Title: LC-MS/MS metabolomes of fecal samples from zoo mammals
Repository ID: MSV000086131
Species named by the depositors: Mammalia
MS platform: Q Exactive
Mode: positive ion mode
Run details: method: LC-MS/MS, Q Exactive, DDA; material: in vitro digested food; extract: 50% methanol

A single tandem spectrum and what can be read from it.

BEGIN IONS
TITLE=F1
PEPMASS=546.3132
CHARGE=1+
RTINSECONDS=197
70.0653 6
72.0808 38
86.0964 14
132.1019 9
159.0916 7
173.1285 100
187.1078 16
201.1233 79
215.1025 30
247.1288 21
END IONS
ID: Composition C24H44N5O9+; not identified further. Confidence 0.99.
Peaks: 70.0653 C4H8N+; 72.0808 C4H10N+; 86.0964 C5H12N+; 132.1019 C6H14NO2+; 159.0916 C10H11N2+; 173.1285 C8H17N2O2+; 187.1078 C8H15N2O3+; 201.1233 C9H17N2O3+; 215.1025 C9H15N2O4+; 247.1288 C10H19N2O5+
